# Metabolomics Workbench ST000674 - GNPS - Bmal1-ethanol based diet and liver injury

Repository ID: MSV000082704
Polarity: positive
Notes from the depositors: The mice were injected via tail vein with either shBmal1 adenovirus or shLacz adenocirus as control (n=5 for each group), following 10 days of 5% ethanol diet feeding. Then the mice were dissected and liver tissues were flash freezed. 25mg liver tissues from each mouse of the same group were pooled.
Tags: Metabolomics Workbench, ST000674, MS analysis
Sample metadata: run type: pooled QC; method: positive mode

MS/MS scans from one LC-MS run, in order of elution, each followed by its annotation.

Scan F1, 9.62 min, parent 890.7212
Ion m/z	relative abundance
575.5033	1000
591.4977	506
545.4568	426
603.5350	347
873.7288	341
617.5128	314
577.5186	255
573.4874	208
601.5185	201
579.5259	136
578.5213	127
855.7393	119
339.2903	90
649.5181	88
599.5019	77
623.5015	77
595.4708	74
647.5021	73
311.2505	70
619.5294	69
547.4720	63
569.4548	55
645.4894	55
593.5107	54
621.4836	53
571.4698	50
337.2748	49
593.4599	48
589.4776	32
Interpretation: Ion formula probably C57H96NO6+.

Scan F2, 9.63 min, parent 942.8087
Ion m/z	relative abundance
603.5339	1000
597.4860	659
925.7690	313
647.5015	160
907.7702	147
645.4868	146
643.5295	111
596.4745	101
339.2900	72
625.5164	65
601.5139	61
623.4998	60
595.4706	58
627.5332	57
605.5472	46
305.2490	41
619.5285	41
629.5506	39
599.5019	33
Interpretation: Ion formula C57H109NNaO7+; adduct and structure open. Another ion of the same compound would help confirm this.

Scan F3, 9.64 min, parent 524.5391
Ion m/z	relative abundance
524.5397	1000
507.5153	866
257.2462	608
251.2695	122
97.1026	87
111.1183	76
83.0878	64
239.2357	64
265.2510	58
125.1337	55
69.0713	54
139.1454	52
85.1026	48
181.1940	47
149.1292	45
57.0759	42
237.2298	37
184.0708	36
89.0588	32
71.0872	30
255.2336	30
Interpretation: C34H70NO2+; most likely C34H66O2 as [M+NH4]+. No structure assigned. Likely class: Fatty Acyls.
Structure candidates for C34H66O2 [M+NH4]+, most likely first: CCCCCCCCCC=CCCCCCCCOC(=O)CCCCCCCCCCCCCCC (in silico): 14%; other: 86%

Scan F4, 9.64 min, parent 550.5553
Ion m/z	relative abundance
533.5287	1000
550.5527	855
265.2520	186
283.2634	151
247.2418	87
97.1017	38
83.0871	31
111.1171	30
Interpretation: Ion formula C36H72NO2+; adduct and structure open.

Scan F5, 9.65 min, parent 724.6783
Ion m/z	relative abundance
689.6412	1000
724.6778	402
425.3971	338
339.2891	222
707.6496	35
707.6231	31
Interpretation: [M+NH4]+ of DG 18:1_24:0, C45H86O5 (rule-based lipid annotation).

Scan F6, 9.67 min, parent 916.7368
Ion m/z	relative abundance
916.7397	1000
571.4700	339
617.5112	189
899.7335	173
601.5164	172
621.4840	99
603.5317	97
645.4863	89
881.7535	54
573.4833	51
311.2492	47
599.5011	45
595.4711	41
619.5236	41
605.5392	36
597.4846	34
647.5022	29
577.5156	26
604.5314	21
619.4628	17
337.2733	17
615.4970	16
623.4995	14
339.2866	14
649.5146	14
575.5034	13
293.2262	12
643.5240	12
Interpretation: Peaks explained: 645.4863 C43H65O4+, 621.4840 C41H65O4+, 617.5112 C39H69O5+, 603.5317 C39H71O4+, 601.5164 C39H69O4+, 571.4700 C37H63O4+. Ion formula C59H98NO6+; adduct and structure open. Likely class: Glycerolipids.

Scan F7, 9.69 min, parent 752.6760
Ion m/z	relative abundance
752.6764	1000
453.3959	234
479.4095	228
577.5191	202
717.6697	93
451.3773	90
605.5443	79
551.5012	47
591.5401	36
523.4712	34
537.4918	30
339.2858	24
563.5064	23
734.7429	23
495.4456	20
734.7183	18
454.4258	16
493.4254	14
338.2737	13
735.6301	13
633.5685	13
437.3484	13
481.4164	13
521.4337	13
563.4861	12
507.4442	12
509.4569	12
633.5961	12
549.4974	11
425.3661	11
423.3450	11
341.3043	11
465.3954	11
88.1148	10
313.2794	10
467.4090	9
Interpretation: triacylglycerol; TG 43:1; C46H86O6; [M+NH4]+.

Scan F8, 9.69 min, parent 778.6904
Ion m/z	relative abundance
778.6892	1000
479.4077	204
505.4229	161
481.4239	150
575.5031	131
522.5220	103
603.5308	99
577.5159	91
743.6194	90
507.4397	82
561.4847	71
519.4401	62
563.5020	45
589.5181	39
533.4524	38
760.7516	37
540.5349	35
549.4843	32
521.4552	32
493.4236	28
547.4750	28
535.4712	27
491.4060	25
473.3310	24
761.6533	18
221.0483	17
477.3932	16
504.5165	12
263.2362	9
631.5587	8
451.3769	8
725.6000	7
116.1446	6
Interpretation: Ion formula C48H92NO6+; adduct and structure open. Likely class: Glycerolipids.

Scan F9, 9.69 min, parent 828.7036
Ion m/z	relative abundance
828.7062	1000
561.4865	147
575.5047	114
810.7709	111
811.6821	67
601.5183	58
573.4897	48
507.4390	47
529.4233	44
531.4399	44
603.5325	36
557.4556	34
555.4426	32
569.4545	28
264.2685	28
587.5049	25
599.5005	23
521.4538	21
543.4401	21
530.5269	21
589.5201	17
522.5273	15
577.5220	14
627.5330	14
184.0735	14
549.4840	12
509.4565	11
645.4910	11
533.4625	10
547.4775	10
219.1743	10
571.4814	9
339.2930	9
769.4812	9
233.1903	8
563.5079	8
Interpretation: Lipid: TG 49:5 (C52H90O6, [M+NH4]+). Only the total of carbons and double bonds is known.

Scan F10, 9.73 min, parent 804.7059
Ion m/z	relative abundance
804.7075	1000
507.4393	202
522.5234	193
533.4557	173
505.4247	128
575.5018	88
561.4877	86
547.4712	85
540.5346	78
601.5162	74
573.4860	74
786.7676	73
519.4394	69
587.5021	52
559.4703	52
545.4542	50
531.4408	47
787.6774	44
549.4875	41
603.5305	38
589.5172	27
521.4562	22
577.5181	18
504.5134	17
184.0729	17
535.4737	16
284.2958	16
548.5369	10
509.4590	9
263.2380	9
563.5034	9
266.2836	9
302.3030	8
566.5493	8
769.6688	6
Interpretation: Ion formula C50H94NO6+; adduct and structure open. Likely class: Glycerolipids.

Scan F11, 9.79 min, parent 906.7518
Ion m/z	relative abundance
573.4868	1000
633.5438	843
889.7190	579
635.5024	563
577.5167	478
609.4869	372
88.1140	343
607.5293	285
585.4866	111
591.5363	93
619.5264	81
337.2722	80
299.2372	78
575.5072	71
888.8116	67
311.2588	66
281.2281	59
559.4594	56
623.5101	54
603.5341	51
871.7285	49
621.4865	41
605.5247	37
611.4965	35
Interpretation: Ion formula C58H100NO6+; adduct and structure open. Likely class: Glycerolipids.

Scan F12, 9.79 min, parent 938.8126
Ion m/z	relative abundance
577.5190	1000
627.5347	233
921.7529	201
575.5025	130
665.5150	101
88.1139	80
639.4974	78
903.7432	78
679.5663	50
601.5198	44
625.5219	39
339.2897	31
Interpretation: [M+NH4]+ of TG 57:6, C60H104O6 (rule-based lipid annotation). Only the total of carbons and double bonds is known.
